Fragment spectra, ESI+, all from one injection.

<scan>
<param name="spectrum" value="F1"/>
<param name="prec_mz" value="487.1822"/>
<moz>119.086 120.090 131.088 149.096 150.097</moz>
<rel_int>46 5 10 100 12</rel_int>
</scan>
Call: No annotation. Elutes at 183 s.

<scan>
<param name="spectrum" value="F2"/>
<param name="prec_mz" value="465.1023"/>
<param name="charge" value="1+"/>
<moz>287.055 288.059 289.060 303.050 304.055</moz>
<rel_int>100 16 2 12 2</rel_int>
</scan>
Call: The ion is C21H21O12+. Class: Flavonoids. Elutes at 230 s.

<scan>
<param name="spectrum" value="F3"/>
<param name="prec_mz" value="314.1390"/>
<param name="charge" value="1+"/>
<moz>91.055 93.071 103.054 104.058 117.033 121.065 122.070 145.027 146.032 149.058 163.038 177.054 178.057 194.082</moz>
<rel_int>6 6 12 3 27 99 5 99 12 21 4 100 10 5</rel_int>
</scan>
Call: Putatively feruloyltyramine (C18H19NO4, [M+H]+): c1cc(O)c(OC)cc1C=CC(=O)NCCc1ccc(O)cc1. Compound class: Phenols. Elutes at 267 s.

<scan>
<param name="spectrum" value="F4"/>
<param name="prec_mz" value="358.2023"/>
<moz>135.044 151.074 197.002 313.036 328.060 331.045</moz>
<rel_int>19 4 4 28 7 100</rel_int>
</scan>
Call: Unknown. Elutes at 316 s.

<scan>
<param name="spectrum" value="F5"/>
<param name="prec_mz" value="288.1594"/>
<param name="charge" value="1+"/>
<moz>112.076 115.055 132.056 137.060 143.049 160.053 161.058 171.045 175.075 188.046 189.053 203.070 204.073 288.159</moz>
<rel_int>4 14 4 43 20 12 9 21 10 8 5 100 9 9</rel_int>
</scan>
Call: The ion is C17H22NO3+. Class: Phenols. Elutes at 319 s.

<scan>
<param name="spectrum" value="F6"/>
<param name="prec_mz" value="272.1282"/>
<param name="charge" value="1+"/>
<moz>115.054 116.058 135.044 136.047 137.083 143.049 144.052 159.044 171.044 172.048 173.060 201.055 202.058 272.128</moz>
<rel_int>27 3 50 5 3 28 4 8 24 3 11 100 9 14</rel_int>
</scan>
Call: Fragments: 201.055 C12H9O3+, 135.044 C8H7O2+. Piperyline, C16H17NO3, [M+H]+, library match (level 2). SMILES O=C(C=CC=Cc1ccc2c(c1)OCO2)N1CCCC1. Belongs to Organoheterocyclic compounds / Benzodioxoles. Elutes at 335 s.

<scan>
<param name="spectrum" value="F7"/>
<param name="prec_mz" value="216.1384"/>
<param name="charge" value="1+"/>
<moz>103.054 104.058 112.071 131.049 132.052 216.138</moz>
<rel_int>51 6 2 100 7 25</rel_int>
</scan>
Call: The ion is C14H18NO+. Class: Cinnamic acids and derivatives. Elutes at 335 s.

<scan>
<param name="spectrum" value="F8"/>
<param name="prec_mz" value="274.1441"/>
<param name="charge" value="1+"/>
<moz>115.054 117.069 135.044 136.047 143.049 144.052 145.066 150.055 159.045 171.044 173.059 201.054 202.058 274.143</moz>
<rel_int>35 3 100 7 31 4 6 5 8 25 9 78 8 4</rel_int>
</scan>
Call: C16H19NO3, seen as [M+H]+. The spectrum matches Piperlonguminine, CC(C)CNC(=O)C=CC=Cc1ccc2c(c1)OCO2 (MSI level 2). Compound class: Benzodioxoles. Elutes at 353 s.

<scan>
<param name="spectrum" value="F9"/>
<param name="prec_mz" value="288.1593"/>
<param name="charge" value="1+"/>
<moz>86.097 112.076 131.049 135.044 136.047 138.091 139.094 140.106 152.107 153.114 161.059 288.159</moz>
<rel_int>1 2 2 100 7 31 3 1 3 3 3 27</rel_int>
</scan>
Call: Putatively Piperanine (C17H21NO3, [M+H]+): c12cc(CCC=CC(=O)N3CCCCC3)ccc1OCO2. (Benzodioxoles). Elutes at 357 s.

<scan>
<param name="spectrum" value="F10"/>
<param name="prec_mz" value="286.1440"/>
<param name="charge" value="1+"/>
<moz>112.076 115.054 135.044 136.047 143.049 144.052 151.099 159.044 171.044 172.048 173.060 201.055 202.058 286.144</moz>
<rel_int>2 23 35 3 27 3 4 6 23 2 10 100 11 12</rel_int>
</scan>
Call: [M+H]+ of Piperine (C17H19NO3); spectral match. c12ccc(C=CC=CC(=O)N3CCCCC3)cc1OCO2. Class: Alkaloids and derivatives. Elutes at 362 s.

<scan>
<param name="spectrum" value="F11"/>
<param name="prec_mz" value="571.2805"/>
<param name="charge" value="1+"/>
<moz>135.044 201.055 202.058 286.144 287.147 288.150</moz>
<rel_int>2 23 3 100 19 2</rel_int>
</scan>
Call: Assigned ions: 286.144 C17H20NO3+, 201.055 C12H9O3+. The ion is C34H39N2O6+. Class: Benzodioxoles. Elutes at 363 s.

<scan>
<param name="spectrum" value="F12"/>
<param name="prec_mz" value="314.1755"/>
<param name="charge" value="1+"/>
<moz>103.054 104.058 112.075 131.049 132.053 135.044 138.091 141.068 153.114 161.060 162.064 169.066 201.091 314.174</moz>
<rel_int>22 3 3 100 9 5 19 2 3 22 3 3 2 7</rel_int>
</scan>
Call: The ion is C19H24NO3+. Class: Benzodioxoles. Elutes at 390 s.

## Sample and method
Source given for the study: food metagenome
Instrument: maXis
Run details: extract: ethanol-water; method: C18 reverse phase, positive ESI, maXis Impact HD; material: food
Data set: GFOP - Food - Plate1-26;28
